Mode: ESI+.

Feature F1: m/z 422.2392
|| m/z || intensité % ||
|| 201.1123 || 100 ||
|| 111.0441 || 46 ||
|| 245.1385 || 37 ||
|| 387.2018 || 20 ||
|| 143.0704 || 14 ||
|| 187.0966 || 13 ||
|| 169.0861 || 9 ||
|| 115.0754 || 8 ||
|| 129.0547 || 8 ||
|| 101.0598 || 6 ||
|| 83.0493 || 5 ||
C19H36NO9+; most likely C19H32O9 as [M+NH4]+. No structure assigned. Estimated probability 0.98. Elutes at 490 s.
Assigned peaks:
83.0493 = C5H7O+
101.0598 = C5H9O2+
111.0441 = C6H7O2+
115.0754 = C6H11O2+
129.0547 = C6H9O3+
143.0704 = C7H11O3+
169.0861 = C9H13O3+
187.0966 = C9H15O4+
201.1123 = C10H17O4+
245.1385 = C12H21O5+
387.2018 = C19H31O8+ (loss of H2O + NH3)

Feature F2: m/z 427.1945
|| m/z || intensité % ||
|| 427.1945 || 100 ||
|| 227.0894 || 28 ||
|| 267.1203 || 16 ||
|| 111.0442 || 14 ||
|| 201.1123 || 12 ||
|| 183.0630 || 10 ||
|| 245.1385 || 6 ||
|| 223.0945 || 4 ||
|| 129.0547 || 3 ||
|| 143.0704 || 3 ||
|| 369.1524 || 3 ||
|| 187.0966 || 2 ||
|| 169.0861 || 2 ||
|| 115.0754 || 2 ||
C19H32NaO9+; most likely C19H32O9 as [M+Na]+. No structure assigned. Estimated probability 0.97. Elutes at 490 s.
Assigned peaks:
111.0442 = C6H7O2+
115.0754 = C6H11O2+
129.0547 = C6H9O3+
143.0704 = C7H11O3+
169.0861 = C9H13O3+
183.0630 = C7H12NaO4+
187.0966 = C9H15O4+
201.1123 = C10H17O4+
223.0945 = C10H16NaO4+
227.0894 = C9H16NaO5+
245.1385 = C12H21O5+
267.1203 = C12H20NaO5+
369.1524 = C16H26NaO8+ (loss of C3H6O)
427.1945 = C19H32NaO9+ precursor

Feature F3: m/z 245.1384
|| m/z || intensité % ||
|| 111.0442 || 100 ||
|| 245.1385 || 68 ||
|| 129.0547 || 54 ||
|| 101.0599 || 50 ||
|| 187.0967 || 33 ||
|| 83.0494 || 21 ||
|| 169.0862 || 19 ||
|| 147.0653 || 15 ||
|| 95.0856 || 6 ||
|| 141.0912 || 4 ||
The ion is C12H21O5+. Estimated probability 0.99. Elutes at 491 s.
Assigned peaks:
83.0494 = C5H7O+
95.0856 = C7H11+
101.0599 = C5H9O2+
111.0442 = C6H7O2+
129.0547 = C6H9O3+
141.0912 = C8H13O2+
147.0653 = C6H11O4+ (loss of C6H10O)
169.0862 = C9H13O3+ (loss of C3H8O2)
187.0967 = C9H15O4+ (loss of C3H6O)
245.1385 = C12H21O5+ precursor

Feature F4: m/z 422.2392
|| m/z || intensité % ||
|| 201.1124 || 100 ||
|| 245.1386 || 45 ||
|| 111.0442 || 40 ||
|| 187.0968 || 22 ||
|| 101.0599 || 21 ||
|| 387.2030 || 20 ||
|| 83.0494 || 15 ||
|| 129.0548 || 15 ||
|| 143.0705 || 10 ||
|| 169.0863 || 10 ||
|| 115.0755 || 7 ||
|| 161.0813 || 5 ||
C19H36NO9+; most likely C19H32O9 as [M+NH4]+. No structure assigned. Estimated probability 0.98. Elutes at 496 s.
Assigned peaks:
83.0494 = C5H7O+
101.0599 = C5H9O2+
111.0442 = C6H7O2+
115.0755 = C6H11O2+
129.0548 = C6H9O3+
143.0705 = C7H11O3+
161.0813 = C7H13O4+
169.0863 = C9H13O3+
187.0968 = C9H15O4+
201.1124 = C10H17O4+
245.1386 = C12H21O5+
387.2030 = C19H31O8+ (loss of H2O + NH3)

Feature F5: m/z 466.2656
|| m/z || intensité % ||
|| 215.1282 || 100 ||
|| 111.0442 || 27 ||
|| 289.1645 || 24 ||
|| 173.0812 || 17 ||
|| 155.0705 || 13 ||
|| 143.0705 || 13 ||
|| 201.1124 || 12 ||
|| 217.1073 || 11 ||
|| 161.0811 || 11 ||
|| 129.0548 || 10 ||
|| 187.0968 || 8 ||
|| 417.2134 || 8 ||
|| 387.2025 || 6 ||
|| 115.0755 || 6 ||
C21H40NO10+; most likely C21H36O10 as [M+NH4]+. No structure assigned. Estimated probability 0.98. Elutes at 496 s.
Assigned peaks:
111.0442 = C6H7O2+
115.0755 = C6H11O2+
129.0548 = C6H9O3+
143.0705 = C7H11O3+
155.0705 = C8H11O3+
161.0811 = C7H13O4+
173.0812 = C8H13O4+
187.0968 = C9H15O4+
201.1124 = C10H17O4+
215.1282 = C11H19O4+
217.1073 = C10H17O5+
289.1645 = C14H25O6+
387.2025 = C19H31O8+ (loss of C2H9NO2)
417.2134 = C20H33O9+ (loss of CH7NO)

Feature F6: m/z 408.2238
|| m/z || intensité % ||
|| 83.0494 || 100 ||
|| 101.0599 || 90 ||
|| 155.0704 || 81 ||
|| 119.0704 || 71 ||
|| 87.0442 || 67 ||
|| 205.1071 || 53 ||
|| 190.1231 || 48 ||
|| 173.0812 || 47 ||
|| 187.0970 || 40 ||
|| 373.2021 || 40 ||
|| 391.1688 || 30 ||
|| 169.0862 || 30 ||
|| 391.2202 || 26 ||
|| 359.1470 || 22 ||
The ion is C18H34NO9+. Estimated probability 0.99. Elutes at 499 s.
Assigned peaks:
83.0494 = C5H7O+
87.0442 = C4H7O2+
101.0599 = C5H9O2+
119.0704 = C5H11O3+
155.0704 = C8H11O3+
169.0862 = C9H13O3+
173.0812 = C8H13O4+
187.0970 = C9H15O4+
190.1231 = C12H16NO+
205.1071 = C9H17O5+

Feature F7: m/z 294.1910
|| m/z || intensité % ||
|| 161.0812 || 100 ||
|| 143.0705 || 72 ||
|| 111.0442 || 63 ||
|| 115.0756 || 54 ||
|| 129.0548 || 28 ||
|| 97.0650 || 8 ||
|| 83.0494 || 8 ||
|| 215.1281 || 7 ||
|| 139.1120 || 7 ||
The ion is C13H28NO6+. Estimated probability 1.00. Elutes at 503 s.
Assigned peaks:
83.0494 = C5H7O+
97.0650 = C6H9O+
111.0442 = C6H7O2+
115.0756 = C6H11O2+
129.0548 = C6H9O3+
139.1120 = C9H15O+
143.0705 = C7H11O3+
161.0812 = C7H13O4+
215.1281 = C11H19O4+ (loss of C2H9NO2)

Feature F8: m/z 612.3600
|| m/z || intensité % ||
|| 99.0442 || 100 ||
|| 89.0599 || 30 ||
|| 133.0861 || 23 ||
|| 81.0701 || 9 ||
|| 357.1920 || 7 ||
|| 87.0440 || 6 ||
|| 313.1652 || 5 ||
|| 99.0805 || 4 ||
C28H54NO13+; most likely C28H50O13 as [M+NH4]+. No structure assigned. Class: Carboxylic acids and derivatives. Estimated probability 0.99. Elutes at 505 s.
Assigned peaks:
81.0701 = C6H9+
87.0440 = C4H7O2+
89.0599 = C4H9O2+
99.0442 = C5H7O2+
99.0805 = C6H11O+
133.0861 = C6H13O3+
313.1652 = C16H25O6+

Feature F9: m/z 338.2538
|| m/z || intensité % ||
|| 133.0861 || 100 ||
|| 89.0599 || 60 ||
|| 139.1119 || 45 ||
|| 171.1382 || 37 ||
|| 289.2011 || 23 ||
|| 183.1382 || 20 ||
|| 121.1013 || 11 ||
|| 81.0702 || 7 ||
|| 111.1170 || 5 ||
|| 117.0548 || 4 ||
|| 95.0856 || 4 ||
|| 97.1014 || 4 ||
C16H36NO6+; most likely C16H32O6 as [M+NH4]+. No structure assigned. Class: Fatty Acyls. Estimated probability 0.99. Elutes at 508 s.
Assigned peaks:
81.0702 = C6H9+
89.0599 = C4H9O2+
95.0856 = C7H11+
97.1014 = C7H13+
111.1170 = C8H15+
117.0548 = C5H9O3+
121.1013 = C9H13+
133.0861 = C6H13O3+
139.1119 = C9H15O+
171.1382 = C10H19O2+
183.1382 = C11H19O2+
289.2011 = C15H29O5+ (loss of CH7NO)

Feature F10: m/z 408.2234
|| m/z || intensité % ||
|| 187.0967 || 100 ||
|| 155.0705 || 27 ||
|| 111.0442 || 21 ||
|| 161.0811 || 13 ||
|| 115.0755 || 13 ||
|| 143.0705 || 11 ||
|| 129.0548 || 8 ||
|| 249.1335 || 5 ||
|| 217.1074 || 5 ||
C18H34NO9+; most likely C18H30O9 as [M+NH4]+. No structure assigned. Class: Carboxylic acids and derivatives. Estimated probability 0.99. Elutes at 508 s.
Candidates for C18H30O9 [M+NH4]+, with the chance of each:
COC(=O)CCCCC(=O)OCCOCCOC(=O)CCCCC(=O)OC (in silico) (0.16)
CCCC(C(=O)OC)C(=O)OCCOCCOC(=O)C(CCC)C(=O)OC (0.05)
COC(=O)C(C(=O)OCCOCCOC(=O)C(C(=O)OC)C(C)C)C(C)C (0.05)
something else (0.74)
Assigned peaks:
111.0442 = C6H7O2+
115.0755 = C6H11O2+
129.0548 = C6H9O3+
143.0705 = C7H11O3+
155.0705 = C8H11O3+
161.0811 = C7H13O4+
187.0967 = C9H15O4+
217.1074 = C10H17O5+
249.1335 = C11H21O6+

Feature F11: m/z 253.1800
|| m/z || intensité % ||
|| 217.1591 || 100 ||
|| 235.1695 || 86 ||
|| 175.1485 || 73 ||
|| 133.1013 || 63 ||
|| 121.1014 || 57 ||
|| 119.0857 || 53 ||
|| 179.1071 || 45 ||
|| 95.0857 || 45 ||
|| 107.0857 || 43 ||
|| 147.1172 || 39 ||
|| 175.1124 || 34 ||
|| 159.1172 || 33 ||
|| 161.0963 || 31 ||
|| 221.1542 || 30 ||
C15H25O3+; most likely C15H24O3 as [M+H]+. No structure assigned. Estimated probability 0.96. Elutes at 522 s.
Assigned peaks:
95.0857 = C7H11+
107.0857 = C8H11+
119.0857 = C9H11+
121.1014 = C9H13+
133.1013 = C10H13+
147.1172 = C11H15+
159.1172 = C12H15+ (loss of C3H10O3)
175.1124 = C12H15O+ (loss of C3H10O2)
175.1485 = C13H19+ (loss of C2H6O3)
179.1071 = C11H15O2+ (loss of C4H10O)
217.1591 = C15H21O+ (loss of 2 H2O)
221.1542 = C14H21O2+ (loss of CH4O)
235.1695 = C15H23O2+ (loss of H2O)

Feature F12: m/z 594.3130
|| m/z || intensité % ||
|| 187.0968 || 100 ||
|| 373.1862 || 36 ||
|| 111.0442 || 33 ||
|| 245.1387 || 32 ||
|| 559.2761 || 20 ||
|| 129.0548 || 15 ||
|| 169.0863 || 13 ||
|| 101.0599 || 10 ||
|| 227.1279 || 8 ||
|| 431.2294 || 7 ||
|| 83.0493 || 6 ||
C27H48NO13+; most likely C27H44O13 as [M+NH4]+. No structure assigned. Class: Carboxylic acids and derivatives. Estimated probability 0.98. Elutes at 523 s.
Assigned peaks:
83.0493 = C5H7O+
101.0599 = C5H9O2+
111.0442 = C6H7O2+
129.0548 = C6H9O3+
169.0863 = C9H13O3+
187.0968 = C9H15O4+
227.1279 = C12H19O4+
245.1387 = C12H21O5+
373.1862 = C18H29O8+
431.2294 = C21H35O9+
559.2761 = C27H43O12+ (loss of H2O + NH3)

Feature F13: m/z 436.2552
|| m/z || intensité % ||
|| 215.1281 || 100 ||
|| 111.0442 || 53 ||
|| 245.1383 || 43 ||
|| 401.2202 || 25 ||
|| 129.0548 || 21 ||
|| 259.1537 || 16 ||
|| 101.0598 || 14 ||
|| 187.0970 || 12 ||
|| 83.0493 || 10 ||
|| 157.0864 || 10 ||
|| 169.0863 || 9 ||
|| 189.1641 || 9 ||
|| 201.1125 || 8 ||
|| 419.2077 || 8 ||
C20H38NO9+; most likely C20H34O9 as [M+NH4]+. No structure assigned. Estimated probability 0.94. Elutes at 527 s.
Assigned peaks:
83.0493 = C5H7O+
101.0598 = C5H9O2+
111.0442 = C6H7O2+
129.0548 = C6H9O3+
157.0864 = C8H13O3+
169.0863 = C9H13O3+
187.0970 = C9H15O4+
189.1641 = C14H21+
201.1125 = C10H17O4+
215.1281 = C11H19O4+
245.1383 = C12H21O5+
259.1537 = C13H23O5+

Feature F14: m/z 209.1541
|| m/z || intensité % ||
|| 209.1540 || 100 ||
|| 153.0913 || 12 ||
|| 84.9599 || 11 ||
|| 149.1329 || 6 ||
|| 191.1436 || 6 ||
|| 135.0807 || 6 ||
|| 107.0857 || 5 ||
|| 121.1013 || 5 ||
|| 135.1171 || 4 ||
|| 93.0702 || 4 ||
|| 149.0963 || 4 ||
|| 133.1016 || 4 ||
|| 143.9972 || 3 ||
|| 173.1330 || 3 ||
The ion is C13H21O2+. Estimated probability 1.00. Elutes at 527 s.
Candidates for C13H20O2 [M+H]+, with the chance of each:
CC(=O)C=CC12OC1(C)CCCC2(C)C (0.07)
hydroxy-beta-ionone, CC(=O)C=CC1=C(C)CC(O)CC1(C)C (0.03)
something else (0.90)
Assigned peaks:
93.0702 = C7H9+
107.0857 = C8H11+
121.1013 = C9H13+ (loss of C4H8O2)
133.1016 = C10H13+ (loss of C3H8O2)
135.0807 = C9H11O+ (loss of C4H10O)
135.1171 = C10H15+ (loss of C3H6O2)
149.0963 = C10H13O+ (loss of C3H8O)
149.1329 = C11H17+ (loss of C2H4O2)
153.0913 = C9H13O2+ (loss of C4H8)
173.1330 = C13H17+ (loss of 2 H2O)
191.1436 = C13H19O+ (loss of H2O)
209.1540 = C13H21O2+ precursor

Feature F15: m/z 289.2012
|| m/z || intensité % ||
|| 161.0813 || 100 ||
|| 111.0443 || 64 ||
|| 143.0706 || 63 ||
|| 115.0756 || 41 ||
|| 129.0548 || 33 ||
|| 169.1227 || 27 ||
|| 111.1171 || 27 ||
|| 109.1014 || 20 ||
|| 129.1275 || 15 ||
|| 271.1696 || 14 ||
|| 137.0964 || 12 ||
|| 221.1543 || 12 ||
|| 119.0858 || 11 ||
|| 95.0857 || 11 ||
C15H29O5+; most likely C15H28O5 as [M+H]+. No structure assigned. Estimated probability 0.98. Elutes at 528 s.
Assigned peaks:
95.0857 = C7H11+
109.1014 = C8H13+
111.0443 = C6H7O2+
111.1171 = C8H15+
115.0756 = C6H11O2+
119.0858 = C9H11+
129.0548 = C6H9O3+
129.1275 = C8H17O+
137.0964 = C9H13O+
143.0706 = C7H11O3+
161.0813 = C7H13O4+
169.1227 = C10H17O2+
221.1543 = C14H21O2+ (loss of CH8O3)

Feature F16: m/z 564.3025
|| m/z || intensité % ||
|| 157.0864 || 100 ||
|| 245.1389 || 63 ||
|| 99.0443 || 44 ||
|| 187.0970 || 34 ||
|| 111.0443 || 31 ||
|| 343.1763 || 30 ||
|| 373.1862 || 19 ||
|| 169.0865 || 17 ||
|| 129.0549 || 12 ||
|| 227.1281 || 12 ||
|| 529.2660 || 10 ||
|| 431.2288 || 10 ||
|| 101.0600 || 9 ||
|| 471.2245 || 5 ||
C26H46NO12+; most likely C26H42O12 as [M+NH4]+. No structure assigned. Estimated probability 0.99. Elutes at 531 s.
Assigned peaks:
99.0443 = C5H7O2+
101.0600 = C5H9O2+
111.0443 = C6H7O2+
129.0549 = C6H9O3+
157.0864 = C8H13O3+
169.0865 = C9H13O3+
187.0970 = C9H15O4+
227.1281 = C12H19O4+
245.1389 = C12H21O5+
343.1763 = C17H27O7+
373.1862 = C18H29O8+
431.2288 = C21H35O9+
471.2245 = C23H35O10+ (loss of C3H11NO2)
529.2660 = C26H41O11+ (loss of H2O + NH3)

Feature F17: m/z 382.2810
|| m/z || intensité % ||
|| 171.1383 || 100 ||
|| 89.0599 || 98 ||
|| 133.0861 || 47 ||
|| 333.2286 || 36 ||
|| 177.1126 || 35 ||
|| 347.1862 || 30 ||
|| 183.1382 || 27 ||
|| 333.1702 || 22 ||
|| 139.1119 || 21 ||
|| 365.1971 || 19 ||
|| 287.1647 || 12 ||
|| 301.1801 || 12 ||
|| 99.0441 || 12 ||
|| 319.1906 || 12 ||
C18H40NO7+; most likely C18H36O7 as [M+NH4]+. No structure assigned. Estimated probability 0.98. Elutes at 532 s.
Assigned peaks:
89.0599 = C4H9O2+
99.0441 = C5H7O2+
133.0861 = C6H13O3+
139.1119 = C9H15O+
171.1383 = C10H19O2+
177.1126 = C8H17O4+
183.1382 = C11H19O2+
333.2286 = C17H33O6+ (loss of CH7NO)

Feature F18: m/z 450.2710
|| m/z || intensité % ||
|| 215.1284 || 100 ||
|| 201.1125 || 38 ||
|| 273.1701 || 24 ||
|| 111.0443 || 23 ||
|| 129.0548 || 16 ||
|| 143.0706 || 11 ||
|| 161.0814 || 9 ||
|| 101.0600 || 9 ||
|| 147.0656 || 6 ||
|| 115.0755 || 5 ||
C21H40NO9+; most likely C21H36O9 as [M+NH4]+. No structure assigned. Estimated probability 0.99. Elutes at 534 s.
Assigned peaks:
101.0600 = C5H9O2+
111.0443 = C6H7O2+
115.0755 = C6H11O2+
129.0548 = C6H9O3+
143.0706 = C7H11O3+
147.0656 = C6H11O4+
161.0814 = C7H13O4+
201.1125 = C10H17O4+
215.1284 = C11H19O4+
273.1701 = C14H25O5+

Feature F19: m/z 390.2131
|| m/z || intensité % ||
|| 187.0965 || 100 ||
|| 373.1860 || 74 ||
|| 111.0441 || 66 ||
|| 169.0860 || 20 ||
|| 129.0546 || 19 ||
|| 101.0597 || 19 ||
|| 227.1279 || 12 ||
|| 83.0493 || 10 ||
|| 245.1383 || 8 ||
The ion is C18H32NO8+. Estimated probability 1.00. Elutes at 539 s.
Assigned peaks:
83.0493 = C5H7O+
101.0597 = C5H9O2+
111.0441 = C6H7O2+
129.0546 = C6H9O3+
169.0860 = C9H13O3+
187.0965 = C9H15O4+
227.1279 = C12H19O4+
245.1383 = C12H21O5+
373.1860 = C18H29O8+ (loss of NH3)

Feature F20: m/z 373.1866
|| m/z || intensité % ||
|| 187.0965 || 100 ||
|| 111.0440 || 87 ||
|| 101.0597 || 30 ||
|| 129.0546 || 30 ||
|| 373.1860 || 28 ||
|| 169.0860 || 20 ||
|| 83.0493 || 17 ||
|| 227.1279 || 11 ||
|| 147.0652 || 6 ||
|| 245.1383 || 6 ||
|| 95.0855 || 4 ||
The ion is C18H29O8+. Estimated probability 0.96. Elutes at 539 s.
Assigned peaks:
83.0493 = C5H7O+
95.0855 = C7H11+
101.0597 = C5H9O2+
111.0440 = C6H7O2+
129.0546 = C6H9O3+
147.0652 = C6H11O4+
169.0860 = C9H13O3+
187.0965 = C9H15O4+
227.1279 = C12H19O4+
245.1383 = C12H21O5+
373.1860 = C18H29O8+ precursor

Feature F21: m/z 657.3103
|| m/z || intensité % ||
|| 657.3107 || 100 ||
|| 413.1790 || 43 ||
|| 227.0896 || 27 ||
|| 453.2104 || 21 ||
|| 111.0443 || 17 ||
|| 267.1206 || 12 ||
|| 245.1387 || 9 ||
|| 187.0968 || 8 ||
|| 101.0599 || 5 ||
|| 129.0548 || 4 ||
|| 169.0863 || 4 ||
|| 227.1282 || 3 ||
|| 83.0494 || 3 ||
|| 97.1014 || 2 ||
C30H50NaO14+; most likely C30H50O14 as [M+Na]+. No structure assigned. Class: Carboxylic acids and derivatives. Estimated probability 0.96. Elutes at 541 s.
Assigned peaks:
83.0494 = C5H7O+
97.1014 = C7H13+
101.0599 = C5H9O2+
111.0443 = C6H7O2+
129.0548 = C6H9O3+
169.0863 = C9H13O3+
187.0968 = C9H15O4+
227.0896 = C9H16NaO5+
227.1282 = C12H19O4+
245.1387 = C12H21O5+
267.1206 = C12H20NaO5+
413.1790 = C18H30NaO9+
453.2104 = C21H34NaO9+
657.3107 = C30H50NaO14+ precursor

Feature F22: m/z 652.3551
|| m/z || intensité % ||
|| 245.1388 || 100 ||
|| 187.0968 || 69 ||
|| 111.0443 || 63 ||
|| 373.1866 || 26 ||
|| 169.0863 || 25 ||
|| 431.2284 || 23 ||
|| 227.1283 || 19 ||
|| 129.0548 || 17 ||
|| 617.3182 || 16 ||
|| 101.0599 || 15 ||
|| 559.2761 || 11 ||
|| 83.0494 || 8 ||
C30H54NO14+; most likely C30H50O14 as [M+NH4]+. No structure assigned. Class: Carboxylic acids and derivatives. Estimated probability 0.92. Elutes at 542 s.
Assigned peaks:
83.0494 = C5H7O+
101.0599 = C5H9O2+
111.0443 = C6H7O2+
129.0548 = C6H9O3+
169.0863 = C9H13O3+
187.0968 = C9H15O4+
227.1283 = C12H19O4+
245.1388 = C12H21O5+
373.1866 = C18H29O8+
431.2284 = C21H35O9+
559.2761 = C27H43O12+ (loss of C3H11NO2)
617.3182 = C30H49O13+ (loss of H2O + NH3)

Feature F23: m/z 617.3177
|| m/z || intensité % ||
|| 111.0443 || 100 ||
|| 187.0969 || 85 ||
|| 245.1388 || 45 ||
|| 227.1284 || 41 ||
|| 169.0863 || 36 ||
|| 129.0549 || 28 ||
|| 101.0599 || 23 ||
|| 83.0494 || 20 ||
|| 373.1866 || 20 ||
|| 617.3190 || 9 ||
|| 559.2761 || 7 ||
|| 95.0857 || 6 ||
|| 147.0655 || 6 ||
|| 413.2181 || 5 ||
The ion is C30H49O13+. Estimated probability 0.97. Elutes at 542 s.
Assigned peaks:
83.0494 = C5H7O+
95.0857 = C7H11+
101.0599 = C5H9O2+
111.0443 = C6H7O2+
129.0549 = C6H9O3+
147.0655 = C6H11O4+
169.0863 = C9H13O3+
187.0969 = C9H15O4+
227.1284 = C12H19O4+
245.1388 = C12H21O5+
373.1866 = C18H29O8+
413.2181 = C21H33O8+
559.2761 = C27H43O12+ (loss of C3H6O)
617.3190 = C30H49O13+ precursor

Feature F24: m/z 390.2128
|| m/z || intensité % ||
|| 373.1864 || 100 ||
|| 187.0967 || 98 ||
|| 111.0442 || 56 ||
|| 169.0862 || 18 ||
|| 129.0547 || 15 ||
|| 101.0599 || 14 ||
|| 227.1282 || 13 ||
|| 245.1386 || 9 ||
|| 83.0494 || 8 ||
The ion is C18H32NO8+. Class: Carboxylic acids and derivatives. Estimated probability 1.00. Elutes at 545 s.
Assigned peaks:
83.0494 = C5H7O+
101.0599 = C5H9O2+
111.0442 = C6H7O2+
129.0547 = C6H9O3+
169.0862 = C9H13O3+
187.0967 = C9H15O4+
227.1282 = C12H19O4+
245.1386 = C12H21O5+
373.1864 = C18H29O8+ (loss of NH3)

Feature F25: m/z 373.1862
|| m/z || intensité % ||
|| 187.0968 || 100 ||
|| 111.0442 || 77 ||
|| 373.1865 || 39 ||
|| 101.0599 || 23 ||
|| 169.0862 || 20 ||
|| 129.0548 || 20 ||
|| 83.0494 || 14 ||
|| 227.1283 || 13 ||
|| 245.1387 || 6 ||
The ion is C18H29O8+. Estimated probability 0.96. Elutes at 546 s.
Assigned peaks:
83.0494 = C5H7O+
101.0599 = C5H9O2+
111.0442 = C6H7O2+
129.0548 = C6H9O3+
169.0862 = C9H13O3+
187.0968 = C9H15O4+
227.1283 = C12H19O4+
245.1387 = C12H21O5+
373.1865 = C18H29O8+ precursor

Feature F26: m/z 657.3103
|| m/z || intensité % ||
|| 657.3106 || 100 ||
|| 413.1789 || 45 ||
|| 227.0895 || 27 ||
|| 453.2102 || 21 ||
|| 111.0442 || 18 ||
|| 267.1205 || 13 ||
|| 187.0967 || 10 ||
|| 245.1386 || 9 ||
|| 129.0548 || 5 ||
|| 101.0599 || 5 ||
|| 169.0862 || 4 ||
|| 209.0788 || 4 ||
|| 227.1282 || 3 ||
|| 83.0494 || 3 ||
C30H50NaO14+; most likely C30H50O14 as [M+Na]+. No structure assigned. Class: Carboxylic acids and derivatives. Estimated probability 0.96. Elutes at 548 s.
Assigned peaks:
83.0494 = C5H7O+
101.0599 = C5H9O2+
111.0442 = C6H7O2+
129.0548 = C6H9O3+
169.0862 = C9H13O3+
187.0967 = C9H15O4+
209.0788 = C9H14NaO4+
227.0895 = C9H16NaO5+
227.1282 = C12H19O4+
245.1386 = C12H21O5+
267.1205 = C12H20NaO5+
413.1789 = C18H30NaO9+
453.2102 = C21H34NaO9+
657.3106 = C30H50NaO14+ precursor

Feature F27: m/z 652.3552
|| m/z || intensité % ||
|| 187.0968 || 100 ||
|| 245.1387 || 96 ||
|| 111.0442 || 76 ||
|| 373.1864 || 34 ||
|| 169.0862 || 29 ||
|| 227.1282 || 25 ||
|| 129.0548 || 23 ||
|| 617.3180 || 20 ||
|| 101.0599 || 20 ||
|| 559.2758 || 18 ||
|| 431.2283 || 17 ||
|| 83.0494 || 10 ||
C30H54NO14+; most likely C30H50O14 as [M+NH4]+. No structure assigned. Class: Carboxylic acids and derivatives. Estimated probability 0.92. Elutes at 549 s.
Assigned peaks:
83.0494 = C5H7O+
101.0599 = C5H9O2+
111.0442 = C6H7O2+
129.0548 = C6H9O3+
169.0862 = C9H13O3+
187.0968 = C9H15O4+
227.1282 = C12H19O4+
245.1387 = C12H21O5+
373.1864 = C18H29O8+
431.2283 = C21H35O9+
559.2758 = C27H43O12+ (loss of C3H11NO2)
617.3180 = C30H49O13+ (loss of H2O + NH3)

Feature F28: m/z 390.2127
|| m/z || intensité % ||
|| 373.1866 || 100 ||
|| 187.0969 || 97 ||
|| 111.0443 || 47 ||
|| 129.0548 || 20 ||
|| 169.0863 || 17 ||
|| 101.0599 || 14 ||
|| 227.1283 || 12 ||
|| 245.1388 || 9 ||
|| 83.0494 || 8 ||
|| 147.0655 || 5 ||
The ion is C18H32NO8+. Class: Carboxylic acids and derivatives. Estimated probability 1.00. Elutes at 551 s.
Assigned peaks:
83.0494 = C5H7O+
101.0599 = C5H9O2+
111.0443 = C6H7O2+
129.0548 = C6H9O3+
147.0655 = C6H11O4+
169.0863 = C9H13O3+
187.0969 = C9H15O4+
227.1283 = C12H19O4+
245.1388 = C12H21O5+
373.1866 = C18H29O8+ (loss of NH3)

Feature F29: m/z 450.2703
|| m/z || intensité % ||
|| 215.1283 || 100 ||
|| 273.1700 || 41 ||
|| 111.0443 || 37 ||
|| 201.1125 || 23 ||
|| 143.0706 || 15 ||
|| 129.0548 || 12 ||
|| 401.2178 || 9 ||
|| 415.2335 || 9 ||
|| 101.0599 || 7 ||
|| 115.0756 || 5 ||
C21H40NO9+; most likely C21H36O9 as [M+NH4]+. No structure assigned. Estimated probability 0.99. Elutes at 551 s.
Assigned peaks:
101.0599 = C5H9O2+
111.0443 = C6H7O2+
115.0756 = C6H11O2+
129.0548 = C6H9O3+
143.0706 = C7H11O3+
201.1125 = C10H17O4+
215.1283 = C11H19O4+
273.1700 = C14H25O5+
401.2178 = C20H33O8+ (loss of CH7NO)
415.2335 = C21H35O8+ (loss of H2O + NH3)

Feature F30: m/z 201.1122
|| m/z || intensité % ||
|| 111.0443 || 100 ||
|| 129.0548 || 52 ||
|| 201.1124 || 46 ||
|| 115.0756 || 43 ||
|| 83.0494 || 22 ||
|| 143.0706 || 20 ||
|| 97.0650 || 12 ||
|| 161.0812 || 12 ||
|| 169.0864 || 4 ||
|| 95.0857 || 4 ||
The ion is C10H17O4+. Estimated probability 1.00. Elutes at 552 s.
Assigned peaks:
83.0494 = C5H7O+
95.0857 = C7H11+
97.0650 = C6H9O+
111.0443 = C6H7O2+ (loss of C4H10O2)
115.0756 = C6H11O2+ (loss of C4H6O2)
129.0548 = C6H9O3+ (loss of C4H8O)
143.0706 = C7H11O3+ (loss of C3H6O)
161.0812 = C7H13O4+ (loss of C3H4)
169.0864 = C9H13O3+ (loss of CH4O)
201.1124 = C10H17O4+ precursor

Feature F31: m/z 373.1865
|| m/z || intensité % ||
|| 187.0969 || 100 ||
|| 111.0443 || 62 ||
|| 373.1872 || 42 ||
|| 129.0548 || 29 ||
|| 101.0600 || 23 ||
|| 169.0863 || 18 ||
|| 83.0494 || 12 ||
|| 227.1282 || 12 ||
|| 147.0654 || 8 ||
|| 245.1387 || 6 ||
The ion is C18H29O8+. Estimated probability 0.96. Elutes at 552 s.
Assigned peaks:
83.0494 = C5H7O+
101.0600 = C5H9O2+
111.0443 = C6H7O2+
129.0548 = C6H9O3+
147.0654 = C6H11O4+
169.0863 = C9H13O3+
187.0969 = C9H15O4+
227.1282 = C12H19O4+
245.1387 = C12H21O5+
373.1872 = C18H29O8+ precursor

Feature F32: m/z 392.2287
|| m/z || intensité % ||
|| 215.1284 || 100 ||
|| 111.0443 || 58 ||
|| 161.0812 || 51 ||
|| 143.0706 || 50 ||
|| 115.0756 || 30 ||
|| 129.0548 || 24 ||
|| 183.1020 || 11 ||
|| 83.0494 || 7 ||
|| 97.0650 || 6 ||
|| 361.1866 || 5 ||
C18H34NO8+; most likely C18H30O8 as [M+NH4]+. No structure assigned. Estimated probability 1.00. Elutes at 567 s.
Candidates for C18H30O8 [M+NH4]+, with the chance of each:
COC(=O)CCCCC(=O)OCCCCOC(=O)CCCCC(=O)OC (0.27)
something else (0.73)
Assigned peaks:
83.0494 = C5H7O+
97.0650 = C6H9O+
111.0443 = C6H7O2+
115.0756 = C6H11O2+
129.0548 = C6H9O3+
143.0706 = C7H11O3+
161.0812 = C7H13O4+
183.1020 = C10H15O3+
215.1284 = C11H19O4+
361.1866 = C17H29O8+ (loss of CH5N)

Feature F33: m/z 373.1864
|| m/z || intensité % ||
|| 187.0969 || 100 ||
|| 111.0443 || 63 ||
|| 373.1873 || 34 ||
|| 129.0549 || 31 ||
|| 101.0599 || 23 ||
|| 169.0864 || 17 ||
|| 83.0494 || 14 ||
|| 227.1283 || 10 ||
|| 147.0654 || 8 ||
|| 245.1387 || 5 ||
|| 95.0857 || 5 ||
The ion is C18H29O8+. Estimated probability 0.96. Elutes at 570 s.
Assigned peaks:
83.0494 = C5H7O+
95.0857 = C7H11+
101.0599 = C5H9O2+
111.0443 = C6H7O2+
129.0549 = C6H9O3+
147.0654 = C6H11O4+
169.0864 = C9H13O3+
187.0969 = C9H15O4+
227.1283 = C12H19O4+
245.1387 = C12H21O5+
373.1873 = C18H29O8+ precursor

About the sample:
Source given for the study: environmental samples
Mass spectrometer: Q Exactive
Sample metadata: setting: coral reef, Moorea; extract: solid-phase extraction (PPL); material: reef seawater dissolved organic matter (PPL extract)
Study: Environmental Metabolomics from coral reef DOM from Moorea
